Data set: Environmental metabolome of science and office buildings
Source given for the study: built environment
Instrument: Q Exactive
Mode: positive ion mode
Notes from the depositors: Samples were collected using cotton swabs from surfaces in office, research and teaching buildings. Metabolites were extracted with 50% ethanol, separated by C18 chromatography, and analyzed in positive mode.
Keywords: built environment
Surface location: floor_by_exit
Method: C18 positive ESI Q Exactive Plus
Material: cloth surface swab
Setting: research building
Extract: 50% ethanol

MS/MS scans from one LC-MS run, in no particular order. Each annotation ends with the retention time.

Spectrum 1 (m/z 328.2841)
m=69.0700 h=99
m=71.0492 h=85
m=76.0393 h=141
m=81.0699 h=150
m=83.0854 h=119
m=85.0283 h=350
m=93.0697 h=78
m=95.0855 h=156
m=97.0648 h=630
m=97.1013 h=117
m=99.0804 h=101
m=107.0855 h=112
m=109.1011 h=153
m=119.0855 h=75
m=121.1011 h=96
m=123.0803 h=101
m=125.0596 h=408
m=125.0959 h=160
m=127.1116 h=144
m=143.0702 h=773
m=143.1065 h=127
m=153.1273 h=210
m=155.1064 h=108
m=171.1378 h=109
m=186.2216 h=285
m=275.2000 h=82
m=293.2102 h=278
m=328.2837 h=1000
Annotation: Composition C19H38NO3+; not identified further. (p = 0.96). It comes off at 4.9 min.
Assigned peaks: m/z 69.0700 C5H9+ | m/z 71.0492 C4H7O+ | m/z 76.0393 C2H6NO2+ | m/z 81.0699 C6H9+ | m/z 83.0854 C6H11+ | m/z 85.0283 C4H5O2+ | m/z 93.0697 C7H9+ | m/z 95.0855 C7H11+ | m/z 97.0648 C6H9O+ | m/z 97.1013 C7H13+ | m/z 99.0804 C6H11O+ | m/z 107.0855 C8H11+ | m/z 109.1011 C8H13+ | m/z 119.0855 C9H11+ | m/z 121.1011 C9H13+ | m/z 123.0803 C8H11O+ | m/z 125.0596 C7H9O2+ | m/z 125.0959 C8H13O+ | m/z 127.1116 C8H15O+ | m/z 143.0702 C7H11O3+ | m/z 143.1065 C8H15O2+ | m/z 153.1273 C10H17O+ | m/z 155.1064 C9H15O2+ | m/z 171.1378 C10H19O2+ | m/z 186.2216 C12H28N+ | m/z 328.2837 C19H38NO3+ (precursor)

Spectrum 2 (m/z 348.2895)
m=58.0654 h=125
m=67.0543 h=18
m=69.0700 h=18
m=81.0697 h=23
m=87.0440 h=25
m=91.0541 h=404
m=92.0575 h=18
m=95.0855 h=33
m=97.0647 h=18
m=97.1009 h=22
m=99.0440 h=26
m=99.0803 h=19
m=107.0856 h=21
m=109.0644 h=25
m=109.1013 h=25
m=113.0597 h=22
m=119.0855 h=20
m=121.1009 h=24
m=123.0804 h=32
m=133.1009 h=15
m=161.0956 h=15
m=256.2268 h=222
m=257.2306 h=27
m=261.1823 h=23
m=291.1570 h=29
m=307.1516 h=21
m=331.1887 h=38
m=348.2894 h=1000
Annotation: Ion C22H38NO2+, likely [M]+ of C22H38NO2; structure open. (p = 0.94). It comes off at 4.9 min.
Chance of each structure for C22H38NO2 [M]+: C[N+](C)(CCCCCCCCCCCCC(=O)O)Cc1ccccc1 (in silico) (19%) | other (81%)
Assigned peaks: m/z 58.0654 C3H8N+ | m/z 67.0543 C5H7+ | m/z 69.0700 C5H9+ | m/z 81.0697 C6H9+ | m/z 87.0440 C4H7O2+ | m/z 91.0541 C7H7+ | m/z 95.0855 C7H11+ | m/z 97.0647 C6H9O+ | m/z 97.1009 C7H13+ | m/z 99.0440 C5H7O2+ | m/z 99.0803 C6H11O+ | m/z 107.0856 C8H11+ | m/z 109.0644 C7H9O+ | m/z 109.1013 C8H13+ | m/z 113.0597 C6H9O2+ | m/z 119.0855 C9H11+ | m/z 121.1009 C9H13+ | m/z 123.0804 C8H11O+ | m/z 256.2268 C15H30NO2+ loss of C7H8 | m/z 348.2894 C22H38NO2+ (precursor)

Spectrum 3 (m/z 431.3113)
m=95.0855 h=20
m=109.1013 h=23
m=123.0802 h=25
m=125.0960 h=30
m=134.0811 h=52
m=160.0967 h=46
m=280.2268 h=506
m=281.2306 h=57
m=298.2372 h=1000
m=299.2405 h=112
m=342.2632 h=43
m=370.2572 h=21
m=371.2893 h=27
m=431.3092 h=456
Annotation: Ion C22H43N2O6+, likely [M+H]+ of C22H42N2O6; structure open. (p = 0.97). It comes off at 4.9 min.
Chance of each structure for C22H42N2O6 [M+H]+: O=C(O)CCCCCCCCCCCCCC(=O)NCCN(CCO)CCC(=O)O (in silico) (9%) | CCCCCCCCCCC(CCC(=O)O)C(=O)NCCN(CCO)CCC(=O)O (7%) | other (84%)
Assigned peaks: m/z 134.0811 C5H12NO3+ | m/z 160.0967 C7H14NO3+ | m/z 280.2268 C17H30NO2+ | m/z 298.2372 C17H32NO3+ | m/z 342.2632 C19H36NO4+ loss of C3H7NO2 | m/z 431.3092 C22H43N2O6+ (precursor)

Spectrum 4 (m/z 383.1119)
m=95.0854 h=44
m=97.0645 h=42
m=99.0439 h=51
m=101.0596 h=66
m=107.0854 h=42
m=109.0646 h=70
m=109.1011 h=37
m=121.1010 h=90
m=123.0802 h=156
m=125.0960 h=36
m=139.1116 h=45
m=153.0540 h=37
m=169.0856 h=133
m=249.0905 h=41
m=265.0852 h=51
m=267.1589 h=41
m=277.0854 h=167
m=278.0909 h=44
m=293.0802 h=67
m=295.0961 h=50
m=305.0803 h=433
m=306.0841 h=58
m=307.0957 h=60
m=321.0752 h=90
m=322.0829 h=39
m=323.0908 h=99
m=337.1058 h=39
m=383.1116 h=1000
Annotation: Composition C21H19O7+; not identified further. (p = 1.00). It comes off at 4.7 min.
Assigned peaks: m/z 95.0854 C7H11+ | m/z 97.0645 C6H9O+ | m/z 99.0439 C5H7O2+ | m/z 101.0596 C5H9O2+ | m/z 107.0854 C8H11+ | m/z 109.0646 C7H9O+ | m/z 121.1010 C9H13+ | m/z 123.0802 C8H11O+ | m/z 153.0540 C8H9O3+ | m/z 169.0856 C9H13O3+ | m/z 249.0905 C17H13O2+ | m/z 265.0852 C17H13O3+ | m/z 277.0854 C18H13O3+ | m/z 293.0802 C18H13O4+ loss of C3H6O3 | m/z 295.0961 C18H15O4+ loss of C3H4O3 | m/z 305.0803 C19H13O4+ loss of C2H6O3 | m/z 307.0957 C19H15O4+ loss of C2H4O3 | m/z 321.0752 C19H13O5+ loss of C2H6O2 | m/z 323.0908 C19H15O5+ loss of C2H4O2 | m/z 337.1058 C20H17O5+ loss of CH2O2 | m/z 383.1116 C21H19O7+ (precursor)

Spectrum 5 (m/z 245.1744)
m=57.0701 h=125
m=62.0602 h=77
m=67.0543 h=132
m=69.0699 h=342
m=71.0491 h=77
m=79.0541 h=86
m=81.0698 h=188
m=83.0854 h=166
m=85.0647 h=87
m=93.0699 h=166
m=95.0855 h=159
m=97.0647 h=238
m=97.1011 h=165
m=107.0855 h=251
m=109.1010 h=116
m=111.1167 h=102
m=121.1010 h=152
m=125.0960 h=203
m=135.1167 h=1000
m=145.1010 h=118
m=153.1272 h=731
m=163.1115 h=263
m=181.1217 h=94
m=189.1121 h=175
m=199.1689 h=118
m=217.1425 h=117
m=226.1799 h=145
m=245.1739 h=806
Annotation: Ion C13H25O4+, likely [M+H]+ of C13H24O4; structure open. (p = 0.98). It comes off at 5.6 min.
Assigned peaks: m/z 57.0701 C4H9+ | m/z 67.0543 C5H7+ | m/z 69.0699 C5H9+ | m/z 71.0491 C4H7O+ | m/z 79.0541 C6H7+ | m/z 81.0698 C6H9+ | m/z 83.0854 C6H11+ | m/z 85.0647 C5H9O+ | m/z 93.0699 C7H9+ | m/z 95.0855 C7H11+ | m/z 97.0647 C6H9O+ | m/z 97.1011 C7H13+ | m/z 107.0855 C8H11+ | m/z 109.1010 C8H13+ | m/z 111.1167 C8H15+ | m/z 121.1010 C9H13+ | m/z 125.0960 C8H13O+ | m/z 135.1167 C10H15+ | m/z 145.1010 C11H13+ | m/z 153.1272 C10H17O+ loss of C3H8O3 | m/z 163.1115 C11H15O+ loss of C2H10O3 | m/z 181.1217 C11H17O2+ loss of C2H8O2 | m/z 189.1121 C9H17O4+ loss of C4H8 | m/z 199.1689 C12H23O2+ loss of CH2O2 | m/z 217.1425 C11H21O4+ loss of C2H4 | m/z 245.1739 C13H25O4+ (precursor)

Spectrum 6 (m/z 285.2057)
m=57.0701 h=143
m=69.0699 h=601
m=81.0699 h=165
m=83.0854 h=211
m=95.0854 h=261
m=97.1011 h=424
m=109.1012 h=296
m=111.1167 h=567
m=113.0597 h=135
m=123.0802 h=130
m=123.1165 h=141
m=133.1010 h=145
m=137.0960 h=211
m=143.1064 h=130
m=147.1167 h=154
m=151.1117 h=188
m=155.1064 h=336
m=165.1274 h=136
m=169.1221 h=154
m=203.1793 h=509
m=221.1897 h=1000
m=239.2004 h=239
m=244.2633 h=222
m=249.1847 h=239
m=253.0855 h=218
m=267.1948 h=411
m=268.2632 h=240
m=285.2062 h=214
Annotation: Composition C16H29O4+; not identified further. (p = 0.99). It comes off at 5.4 min.
Assigned peaks: m/z 57.0701 C4H9+ | m/z 69.0699 C5H9+ | m/z 81.0699 C6H9+ | m/z 83.0854 C6H11+ | m/z 95.0854 C7H11+ | m/z 97.1011 C7H13+ | m/z 109.1012 C8H13+ | m/z 111.1167 C8H15+ | m/z 113.0597 C6H9O2+ | m/z 123.0802 C8H11O+ | m/z 123.1165 C9H15+ | m/z 133.1010 C10H13+ | m/z 137.0960 C9H13O+ | m/z 143.1064 C8H15O2+ | m/z 147.1167 C11H15+ | m/z 151.1117 C10H15O+ | m/z 155.1064 C9H15O2+ | m/z 165.1274 C11H17O+ | m/z 169.1221 C10H17O2+ | m/z 203.1793 C15H23+ loss of CH6O4 | m/z 221.1897 C15H25O+ loss of CH2O2 + H2O | m/z 239.2004 C15H27O2+ loss of CH2O2 | m/z 249.1847 C16H25O2+ loss of 2 H2O | m/z 267.1948 C16H27O3+ loss of H2O | m/z 285.2062 C16H29O4+ (precursor)

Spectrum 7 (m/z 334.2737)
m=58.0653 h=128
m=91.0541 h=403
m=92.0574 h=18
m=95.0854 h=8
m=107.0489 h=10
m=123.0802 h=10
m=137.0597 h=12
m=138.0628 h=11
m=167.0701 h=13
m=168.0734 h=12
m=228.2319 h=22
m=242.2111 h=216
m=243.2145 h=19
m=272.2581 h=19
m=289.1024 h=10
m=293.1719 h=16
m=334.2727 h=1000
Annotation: Ion C21H36NO2+, likely [M]+ of C21H36NO2; structure open. Likely class: Benzene and substituted derivatives. (p = 0.97). It comes off at 4.6 min.
Chance of each structure for C21H36NO2 [M]+: C[N+](C)(CCCCCCCCCCCC(=O)O)Cc1ccccc1 (in silico) (20%) | other (80%)
Assigned peaks: m/z 58.0653 C3H8N+ | m/z 91.0541 C7H7+ | m/z 228.2319 C14H30NO+ | m/z 242.2111 C14H28NO2+ loss of C7H8 | m/z 334.2727 C21H36NO2+ (precursor)

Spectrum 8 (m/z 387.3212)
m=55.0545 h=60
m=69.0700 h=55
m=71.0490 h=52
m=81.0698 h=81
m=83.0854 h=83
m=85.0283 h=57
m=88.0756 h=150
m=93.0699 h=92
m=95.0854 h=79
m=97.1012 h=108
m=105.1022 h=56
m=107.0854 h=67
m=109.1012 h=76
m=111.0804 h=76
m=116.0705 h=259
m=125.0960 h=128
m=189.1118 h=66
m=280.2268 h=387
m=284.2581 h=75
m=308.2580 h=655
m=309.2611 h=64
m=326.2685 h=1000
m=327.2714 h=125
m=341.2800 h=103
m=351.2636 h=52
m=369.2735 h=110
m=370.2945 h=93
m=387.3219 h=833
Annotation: Tentative composition C21H43N2O4+. (p = 0.86). It comes off at 5.5 min.
Assigned peaks: m/z 55.0545 C4H7+ | m/z 69.0700 C5H9+ | m/z 71.0490 C4H7O+ | m/z 81.0698 C6H9+ | m/z 83.0854 C6H11+ | m/z 85.0283 C4H5O2+ | m/z 88.0756 C4H10NO+ | m/z 93.0699 C7H9+ | m/z 95.0854 C7H11+ | m/z 97.1012 C7H13+ | m/z 105.1022 C4H13N2O+ | m/z 107.0854 C8H11+ | m/z 109.1012 C8H13+ | m/z 111.0804 C7H11O+ | m/z 116.0705 C5H10NO2+ | m/z 125.0960 C8H13O+ | m/z 189.1118 C9H17O4+ | m/z 284.2581 C17H34NO2+ | m/z 308.2580 C19H34NO2+ loss of C2H9NO2 | m/z 326.2685 C19H36NO3+ loss of C2H7NO | m/z 341.2800 C19H37N2O3+ loss of C2H6O | m/z 370.2945 C21H40NO4+ loss of NH3 | m/z 387.3219 C21H43N2O4+ (precursor)

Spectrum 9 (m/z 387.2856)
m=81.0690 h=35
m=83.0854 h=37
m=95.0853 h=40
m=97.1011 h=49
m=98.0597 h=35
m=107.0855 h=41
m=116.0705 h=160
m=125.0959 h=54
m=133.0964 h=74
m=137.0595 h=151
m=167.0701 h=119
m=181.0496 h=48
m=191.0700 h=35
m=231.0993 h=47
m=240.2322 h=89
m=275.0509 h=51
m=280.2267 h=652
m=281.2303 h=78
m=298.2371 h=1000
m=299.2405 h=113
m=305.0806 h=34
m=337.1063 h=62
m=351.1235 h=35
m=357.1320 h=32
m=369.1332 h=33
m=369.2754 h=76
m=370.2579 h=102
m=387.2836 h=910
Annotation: Tentative composition C20H39N2O5+. (p = 0.78). It comes off at 5.0 min.
Assigned peaks: m/z 95.0853 C7H11+ | m/z 97.1011 C7H13+ | m/z 107.0855 C8H11+ | m/z 116.0705 C5H10NO2+ | m/z 125.0959 C8H13O+ | m/z 133.0964 C5H13N2O2+ | m/z 137.0595 C8H9O2+ | m/z 167.0701 C9H11O3+ | m/z 181.0496 C9H9O4+ | m/z 240.2322 C15H30NO+ | m/z 280.2267 C17H30NO2+ | m/z 298.2371 C17H32NO3+ loss of C3H7NO2 | m/z 369.2754 C20H37N2O4+ loss of H2O | m/z 370.2579 C20H36NO5+ loss of NH3 | m/z 387.2836 C20H39N2O5+ (precursor)

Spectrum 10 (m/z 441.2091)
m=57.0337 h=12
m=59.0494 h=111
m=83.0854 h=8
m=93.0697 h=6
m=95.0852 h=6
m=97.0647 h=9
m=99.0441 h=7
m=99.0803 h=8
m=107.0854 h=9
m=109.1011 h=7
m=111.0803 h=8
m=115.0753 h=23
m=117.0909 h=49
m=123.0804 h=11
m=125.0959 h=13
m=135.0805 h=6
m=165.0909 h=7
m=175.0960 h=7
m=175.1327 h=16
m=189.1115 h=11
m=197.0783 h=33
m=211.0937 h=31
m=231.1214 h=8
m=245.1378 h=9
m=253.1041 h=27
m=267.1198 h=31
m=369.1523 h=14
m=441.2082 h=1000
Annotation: Ion C20H34NaO9+, likely [M+Na]+ of C20H34O9; structure open. (p = 0.96). It comes off at 4.5 min.
Assigned peaks: m/z 57.0337 C3H5O+ | m/z 59.0494 C3H7O+ | m/z 83.0854 C6H11+ | m/z 93.0697 C7H9+ | m/z 95.0852 C7H11+ | m/z 97.0647 C6H9O+ | m/z 99.0441 C5H7O2+ | m/z 99.0803 C6H11O+ | m/z 107.0854 C8H11+ | m/z 109.1011 C8H13+ | m/z 111.0803 C7H11O+ | m/z 115.0753 C6H11O2+ | m/z 117.0909 C6H13O2+ | m/z 123.0804 C8H11O+ | m/z 125.0959 C8H13O+ | m/z 135.0805 C9H11O+ | m/z 165.0909 C10H13O2+ | m/z 175.0960 C8H15O4+ | m/z 175.1327 C9H19O3+ | m/z 189.1115 C9H17O4+ | m/z 197.0783 C8H14NaO4+ | m/z 211.0937 C9H16NaO4+ | m/z 245.1378 C12H21O5+ | m/z 253.1041 C11H18NaO5+ | m/z 267.1198 C12H20NaO5+ | m/z 369.1523 C16H26NaO8+ loss of C4H8O | m/z 441.2082 C20H34NaO9+ (precursor)

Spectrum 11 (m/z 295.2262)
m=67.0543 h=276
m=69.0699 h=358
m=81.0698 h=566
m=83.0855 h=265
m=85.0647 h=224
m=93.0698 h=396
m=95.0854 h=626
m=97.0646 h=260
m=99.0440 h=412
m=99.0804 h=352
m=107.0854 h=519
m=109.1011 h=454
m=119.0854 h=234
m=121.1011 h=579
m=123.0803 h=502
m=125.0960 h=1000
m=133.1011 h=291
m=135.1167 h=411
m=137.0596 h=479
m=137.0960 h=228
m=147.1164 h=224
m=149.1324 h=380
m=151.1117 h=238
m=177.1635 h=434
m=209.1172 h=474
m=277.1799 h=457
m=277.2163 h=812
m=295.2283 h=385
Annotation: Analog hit: FA 18:3;O2 | [M+H-H2O]+ | delta +2.0157 | +H2. Ion formula C18H31O3+. The formula is firmer than the structure. It comes off at 5.2 min.
Assigned peaks: m/z 67.0543 C5H7+ | m/z 69.0699 C5H9+ | m/z 81.0698 C6H9+ | m/z 83.0855 C6H11+ | m/z 85.0647 C5H9O+ | m/z 93.0698 C7H9+ | m/z 95.0854 C7H11+ | m/z 97.0646 C6H9O+ | m/z 99.0804 C6H11O+ | m/z 107.0854 C8H11+ | m/z 109.1011 C8H13+ | m/z 119.0854 C9H11+ | m/z 121.1011 C9H13+ | m/z 123.0803 C8H11O+ | m/z 125.0960 C8H13O+ | m/z 133.1011 C10H13+ | m/z 135.1167 C10H15+ | m/z 137.0960 C9H13O+ | m/z 147.1164 C11H15+ | m/z 149.1324 C11H17+ | m/z 151.1117 C10H15O+ | m/z 277.2163 C18H29O2+ loss of H2O | m/z 295.2283 C18H31O3+ (precursor)

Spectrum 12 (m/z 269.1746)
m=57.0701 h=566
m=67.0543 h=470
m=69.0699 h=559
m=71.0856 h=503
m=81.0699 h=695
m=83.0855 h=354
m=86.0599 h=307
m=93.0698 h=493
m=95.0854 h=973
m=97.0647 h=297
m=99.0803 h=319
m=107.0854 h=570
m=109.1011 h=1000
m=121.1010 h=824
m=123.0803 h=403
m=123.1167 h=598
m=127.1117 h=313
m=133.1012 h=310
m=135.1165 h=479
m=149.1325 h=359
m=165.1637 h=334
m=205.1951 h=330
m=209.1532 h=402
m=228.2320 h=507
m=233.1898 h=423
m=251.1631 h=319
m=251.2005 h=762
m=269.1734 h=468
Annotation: Composition C15H25O4+; not identified further. (p = 1.00). It comes off at 5.5 min.
Assigned peaks: m/z 57.0701 C4H9+ | m/z 67.0543 C5H7+ | m/z 69.0699 C5H9+ | m/z 71.0856 C5H11+ | m/z 81.0699 C6H9+ | m/z 83.0855 C6H11+ | m/z 93.0698 C7H9+ | m/z 95.0854 C7H11+ | m/z 97.0647 C6H9O+ | m/z 99.0803 C6H11O+ | m/z 107.0854 C8H11+ | m/z 109.1011 C8H13+ | m/z 121.1010 C9H13+ | m/z 123.0803 C8H11O+ | m/z 123.1167 C9H15+ | m/z 127.1117 C8H15O+ | m/z 133.1012 C10H13+ | m/z 135.1165 C10H15+ | m/z 149.1325 C11H17+ | m/z 165.1637 C12H21+ | m/z 209.1532 C13H21O2+ loss of C2H4O2 | m/z 251.1631 C15H23O3+ loss of H2O | m/z 269.1734 C15H25O4+ (precursor)

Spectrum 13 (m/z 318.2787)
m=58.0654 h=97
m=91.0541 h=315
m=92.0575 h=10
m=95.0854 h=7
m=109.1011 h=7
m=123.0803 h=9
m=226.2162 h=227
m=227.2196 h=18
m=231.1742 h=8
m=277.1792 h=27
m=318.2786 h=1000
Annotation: Composition C21H36NO+; not identified further. Likely class: Benzene and substituted derivatives. (p = 1.00). It comes off at 4.8 min.
Assigned peaks: m/z 58.0654 C3H8N+ | m/z 91.0541 C7H7+ | m/z 226.2162 C14H28NO+ loss of C7H8 | m/z 318.2786 C21H36NO+ (precursor)

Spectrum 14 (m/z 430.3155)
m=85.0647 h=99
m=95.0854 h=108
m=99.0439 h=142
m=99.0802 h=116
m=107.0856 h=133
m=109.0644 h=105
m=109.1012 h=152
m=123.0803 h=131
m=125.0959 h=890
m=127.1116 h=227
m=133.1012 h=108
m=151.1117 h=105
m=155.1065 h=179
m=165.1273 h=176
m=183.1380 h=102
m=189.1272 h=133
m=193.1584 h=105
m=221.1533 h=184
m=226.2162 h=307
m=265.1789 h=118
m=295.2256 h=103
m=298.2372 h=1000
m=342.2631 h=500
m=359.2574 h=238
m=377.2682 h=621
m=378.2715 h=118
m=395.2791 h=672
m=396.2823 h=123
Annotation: Composition C23H44NO6+; not identified further. (p = 0.97). It comes off at 5.2 min.
Assigned peaks: m/z 85.0647 C5H9O+ | m/z 95.0854 C7H11+ | m/z 99.0439 C5H7O2+ | m/z 99.0802 C6H11O+ | m/z 107.0856 C8H11+ | m/z 109.0644 C7H9O+ | m/z 109.1012 C8H13+ | m/z 123.0803 C8H11O+ | m/z 125.0959 C8H13O+ | m/z 127.1116 C8H15O+ | m/z 133.1012 C10H13+ | m/z 151.1117 C10H15O+ | m/z 155.1065 C9H15O2+ | m/z 165.1273 C11H17O+ | m/z 183.1380 C11H19O2+ | m/z 189.1272 C13H17O+ | m/z 193.1584 C13H21O+ | m/z 221.1533 C14H21O2+ | m/z 226.2162 C14H28NO+ | m/z 295.2256 C18H31O3+ | m/z 298.2372 C17H32NO3+ | m/z 342.2631 C19H36NO4+ loss of C4H8O2 | m/z 359.2574 C23H35O3+ loss of H9NO3 | m/z 377.2682 C23H37O4+ loss of 2 H2O + NH3 | m/z 395.2791 C23H39O5+ loss of H2O + NH3

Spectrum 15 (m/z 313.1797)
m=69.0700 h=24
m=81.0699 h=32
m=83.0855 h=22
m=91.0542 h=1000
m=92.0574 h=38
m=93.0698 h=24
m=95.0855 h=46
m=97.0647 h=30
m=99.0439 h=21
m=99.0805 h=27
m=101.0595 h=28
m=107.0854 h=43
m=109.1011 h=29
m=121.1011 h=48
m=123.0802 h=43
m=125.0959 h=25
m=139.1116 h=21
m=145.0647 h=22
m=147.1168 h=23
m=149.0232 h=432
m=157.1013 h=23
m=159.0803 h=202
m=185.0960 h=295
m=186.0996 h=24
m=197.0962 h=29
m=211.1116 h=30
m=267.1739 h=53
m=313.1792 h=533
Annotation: Composition C20H25O3+; not identified further. (p = 1.00). It comes off at 4.8 min.
Assigned peaks: m/z 91.0542 C7H7+ | m/z 95.0855 C7H11+ | m/z 107.0854 C8H11+ | m/z 121.1011 C9H13+ | m/z 123.0802 C8H11O+ | m/z 149.0232 C8H5O3+ | m/z 159.0803 C11H11O+ | m/z 185.0960 C13H13O+ | m/z 267.1739 C19H23O+ loss of CH2O2 | m/z 313.1792 C20H25O3+ (precursor)

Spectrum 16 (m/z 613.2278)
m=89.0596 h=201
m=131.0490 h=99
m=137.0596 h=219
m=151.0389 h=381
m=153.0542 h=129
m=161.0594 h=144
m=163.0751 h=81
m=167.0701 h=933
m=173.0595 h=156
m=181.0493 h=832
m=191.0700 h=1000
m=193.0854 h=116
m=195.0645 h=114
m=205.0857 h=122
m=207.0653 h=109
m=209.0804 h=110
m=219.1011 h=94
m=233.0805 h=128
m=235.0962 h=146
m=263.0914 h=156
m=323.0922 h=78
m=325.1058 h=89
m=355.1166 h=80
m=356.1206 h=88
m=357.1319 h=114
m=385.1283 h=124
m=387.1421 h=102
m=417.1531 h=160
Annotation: Ion C32H37O12+, likely [M+H]+ of C32H36O12; structure open. Likely class: Furanoid lignans. (p = 0.92). It comes off at 4.6 min.
Assigned peaks: m/z 89.0596 C4H9O2+ | m/z 131.0490 C9H7O+ | m/z 137.0596 C8H9O2+ | m/z 151.0389 C8H7O3+ | m/z 153.0542 C8H9O3+ | m/z 161.0594 C10H9O2+ | m/z 163.0751 C10H11O2+ | m/z 167.0701 C9H11O3+ | m/z 173.0595 C11H9O2+ | m/z 181.0493 C9H9O4+ | m/z 191.0700 C11H11O3+ | m/z 193.0854 C11H13O3+ | m/z 195.0645 C10H11O4+ | m/z 205.0857 C12H13O3+ | m/z 207.0653 C11H11O4+ | m/z 209.0804 C11H13O4+ | m/z 219.1011 C13H15O3+ | m/z 233.0805 C13H13O4+ | m/z 235.0962 C13H15O4+ | m/z 263.0914 C14H15O5+ | m/z 325.1058 C19H17O5+ | m/z 355.1166 C20H19O6+ | m/z 357.1319 C20H21O6+ | m/z 385.1283 C21H21O7+ | m/z 417.1531 C22H25O8+

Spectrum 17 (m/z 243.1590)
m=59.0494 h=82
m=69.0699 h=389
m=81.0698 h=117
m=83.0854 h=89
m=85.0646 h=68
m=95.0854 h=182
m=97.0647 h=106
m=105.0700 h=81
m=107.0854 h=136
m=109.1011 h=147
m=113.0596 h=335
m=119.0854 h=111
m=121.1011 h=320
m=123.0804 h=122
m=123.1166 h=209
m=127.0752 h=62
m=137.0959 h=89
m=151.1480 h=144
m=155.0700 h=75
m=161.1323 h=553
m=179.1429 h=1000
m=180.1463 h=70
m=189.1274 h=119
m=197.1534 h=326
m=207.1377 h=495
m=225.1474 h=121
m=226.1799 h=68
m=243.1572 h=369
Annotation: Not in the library, but it fragments like Dodecanedioic acid (O=C(O)CCCCCCCCCCC(=O)O) offset by +12.0000 = +C. Likely C13H22O4, observed as [M+H]+. The link is tentative. It comes off at 4.4 min.
Assigned peaks: m/z 69.0699 C5H9+ | m/z 81.0698 C6H9+ | m/z 83.0854 C6H11+ | m/z 85.0646 C5H9O+ | m/z 95.0854 C7H11+ | m/z 97.0647 C6H9O+ | m/z 105.0700 C8H9+ | m/z 107.0854 C8H11+ | m/z 109.1011 C8H13+ | m/z 113.0596 C6H9O2+ | m/z 119.0854 C9H11+ | m/z 121.1011 C9H13+ | m/z 123.0804 C8H11O+ | m/z 123.1166 C9H15+ | m/z 127.0752 C7H11O2+ | m/z 137.0959 C9H13O+ | m/z 161.1323 C12H17+ loss of CH6O4 | m/z 179.1429 C12H19O+ loss of CH2O2 + H2O | m/z 189.1274 C13H17O+ loss of 3 H2O | m/z 197.1534 C12H21O2+ loss of CH2O2 | m/z 207.1377 C13H19O2+ loss of 2 H2O | m/z 225.1474 C13H21O3+ loss of H2O | m/z 243.1572 C13H23O4+ (precursor)

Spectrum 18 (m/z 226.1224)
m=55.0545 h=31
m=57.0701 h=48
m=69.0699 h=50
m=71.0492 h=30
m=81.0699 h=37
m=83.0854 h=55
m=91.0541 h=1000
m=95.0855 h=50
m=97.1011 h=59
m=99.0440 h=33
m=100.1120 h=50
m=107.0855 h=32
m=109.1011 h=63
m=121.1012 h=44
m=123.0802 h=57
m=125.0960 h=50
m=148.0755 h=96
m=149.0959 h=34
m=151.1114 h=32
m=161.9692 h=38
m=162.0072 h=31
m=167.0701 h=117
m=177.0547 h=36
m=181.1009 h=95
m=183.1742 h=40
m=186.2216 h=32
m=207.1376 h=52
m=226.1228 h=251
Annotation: Composition C15H16NO+; not identified further. (p = 1.00). It comes off at 5.2 min.
Assigned peaks: m/z 57.0701 C4H9+ | m/z 69.0699 C5H9+ | m/z 83.0854 C6H11+ | m/z 91.0541 C7H7+ | m/z 95.0855 C7H11+ | m/z 121.1012 C9H13+ | m/z 123.0802 C8H11O+ | m/z 148.0755 C9H10NO+ loss of C6H6 | m/z 181.1009 C14H13+ loss of CH3NO | m/z 226.1228 C15H16NO+ (precursor)

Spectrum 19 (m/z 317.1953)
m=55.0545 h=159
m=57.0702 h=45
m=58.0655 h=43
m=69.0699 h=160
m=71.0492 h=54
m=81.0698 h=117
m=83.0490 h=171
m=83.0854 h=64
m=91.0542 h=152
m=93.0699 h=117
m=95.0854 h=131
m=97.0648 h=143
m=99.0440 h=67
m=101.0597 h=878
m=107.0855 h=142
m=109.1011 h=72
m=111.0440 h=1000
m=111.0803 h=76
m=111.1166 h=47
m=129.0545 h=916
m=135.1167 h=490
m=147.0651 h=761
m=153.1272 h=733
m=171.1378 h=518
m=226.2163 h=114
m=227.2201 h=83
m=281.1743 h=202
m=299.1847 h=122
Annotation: Ion C16H29O6+, likely [M+H]+ of C16H28O6; structure open. (p = 0.97). It comes off at 5.1 min.
Assigned peaks: m/z 55.0545 C4H7+ | m/z 57.0702 C4H9+ | m/z 69.0699 C5H9+ | m/z 71.0492 C4H7O+ | m/z 81.0698 C6H9+ | m/z 83.0490 C5H7O+ | m/z 83.0854 C6H11+ | m/z 91.0542 C7H7+ | m/z 93.0699 C7H9+ | m/z 95.0854 C7H11+ | m/z 97.0648 C6H9O+ | m/z 99.0440 C5H7O2+ | m/z 101.0597 C5H9O2+ | m/z 107.0855 C8H11+ | m/z 109.1011 C8H13+ | m/z 111.0440 C6H7O2+ | m/z 111.0803 C7H11O+ | m/z 111.1166 C8H15+ | m/z 129.0545 C6H9O3+ | m/z 135.1167 C10H15+ | m/z 147.0651 C6H11O4+ | m/z 153.1272 C10H17O+ | m/z 171.1378 C10H19O2+ | m/z 281.1743 C16H25O4+ loss of 2 H2O | m/z 299.1847 C16H27O5+ loss of H2O

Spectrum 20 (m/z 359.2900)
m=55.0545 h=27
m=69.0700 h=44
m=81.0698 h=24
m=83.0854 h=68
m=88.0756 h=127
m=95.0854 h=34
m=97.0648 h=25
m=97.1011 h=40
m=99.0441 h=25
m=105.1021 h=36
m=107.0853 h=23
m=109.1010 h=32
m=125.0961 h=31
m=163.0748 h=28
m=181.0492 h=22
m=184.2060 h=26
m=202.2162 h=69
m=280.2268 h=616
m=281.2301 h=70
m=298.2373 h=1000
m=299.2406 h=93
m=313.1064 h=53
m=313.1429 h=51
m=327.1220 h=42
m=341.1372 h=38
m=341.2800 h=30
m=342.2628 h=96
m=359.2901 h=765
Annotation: Ion C19H39N2O4+, likely [M+H]+ of C19H38N2O4; structure open. (p = 0.95). It comes off at 4.9 min.
Assigned peaks: m/z 69.0700 C5H9+ | m/z 83.0854 C6H11+ | m/z 88.0756 C4H10NO+ | m/z 202.2162 C12H28NO+ | m/z 280.2268 C17H30NO2+ loss of C2H9NO2 | m/z 298.2373 C17H32NO3+ loss of C2H7NO | m/z 342.2628 C19H36NO4+ loss of NH3 | m/z 359.2901 C19H39N2O4+ (precursor)

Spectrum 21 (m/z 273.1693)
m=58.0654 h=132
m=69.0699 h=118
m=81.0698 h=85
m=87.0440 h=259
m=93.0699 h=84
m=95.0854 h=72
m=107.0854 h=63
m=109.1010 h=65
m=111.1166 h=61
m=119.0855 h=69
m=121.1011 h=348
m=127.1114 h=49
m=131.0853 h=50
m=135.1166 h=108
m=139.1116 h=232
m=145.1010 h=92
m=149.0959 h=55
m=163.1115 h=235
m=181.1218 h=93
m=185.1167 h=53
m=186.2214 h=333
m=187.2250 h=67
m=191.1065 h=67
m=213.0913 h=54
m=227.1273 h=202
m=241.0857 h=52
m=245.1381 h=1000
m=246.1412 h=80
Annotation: Ion C14H25O5+, likely [M+H]+ of C14H24O5; structure open. (p = 0.94). It comes off at 4.8 min.
Assigned peaks: m/z 69.0699 C5H9+ | m/z 81.0698 C6H9+ | m/z 87.0440 C4H7O2+ | m/z 93.0699 C7H9+ | m/z 95.0854 C7H11+ | m/z 107.0854 C8H11+ | m/z 109.1010 C8H13+ | m/z 111.1166 C8H15+ | m/z 119.0855 C9H11+ | m/z 121.1011 C9H13+ | m/z 127.1114 C8H15O+ | m/z 131.0853 C10H11+ | m/z 135.1166 C10H15+ | m/z 139.1116 C9H15O+ | m/z 145.1010 C11H13+ | m/z 149.0959 C10H13O+ | m/z 163.1115 C11H15O+ | m/z 181.1218 C11H17O2+ loss of C3H8O3 | m/z 185.1167 C10H17O3+ loss of C4H8O2 | m/z 191.1065 C12H15O2+ loss of C2H10O3 | m/z 227.1273 C12H19O4+ loss of C2H6O | m/z 245.1381 C12H21O5+ loss of C2H4

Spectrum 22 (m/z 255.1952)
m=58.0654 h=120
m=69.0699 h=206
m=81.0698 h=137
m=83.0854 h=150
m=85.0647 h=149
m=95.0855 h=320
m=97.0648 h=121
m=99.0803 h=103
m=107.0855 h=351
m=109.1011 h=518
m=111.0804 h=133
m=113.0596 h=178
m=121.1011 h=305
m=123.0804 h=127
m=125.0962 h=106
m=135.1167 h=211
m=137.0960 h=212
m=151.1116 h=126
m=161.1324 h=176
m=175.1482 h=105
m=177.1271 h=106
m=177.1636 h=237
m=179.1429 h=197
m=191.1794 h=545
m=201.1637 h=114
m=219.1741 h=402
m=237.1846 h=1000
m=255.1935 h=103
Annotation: Composition C15H27O3+; not identified further. (p = 1.00). It comes off at 5.4 min.
Assigned peaks: m/z 69.0699 C5H9+ | m/z 81.0698 C6H9+ | m/z 83.0854 C6H11+ | m/z 85.0647 C5H9O+ | m/z 95.0855 C7H11+ | m/z 97.0648 C6H9O+ | m/z 99.0803 C6H11O+ | m/z 107.0855 C8H11+ | m/z 109.1011 C8H13+ | m/z 111.0804 C7H11O+ | m/z 113.0596 C6H9O2+ | m/z 121.1011 C9H13+ | m/z 123.0804 C8H11O+ | m/z 125.0962 C8H13O+ | m/z 135.1167 C10H15+ | m/z 137.0960 C9H13O+ | m/z 151.1116 C10H15O+ | m/z 161.1324 C12H17+ loss of C3H10O3 | m/z 175.1482 C13H19+ loss of C2H8O3 | m/z 177.1271 C12H17O+ loss of C3H10O2 | m/z 177.1636 C13H21+ loss of C2H6O3 | m/z 179.1429 C12H19O+ loss of C3H8O2 | m/z 191.1794 C14H23+ loss of CH2O2 + H2O | m/z 201.1637 C15H21+ loss of 3 H2O | m/z 219.1741 C15H23O+ loss of 2 H2O | m/z 237.1846 C15H25O2+ loss of H2O | m/z 255.1935 C15H27O3+ (precursor)
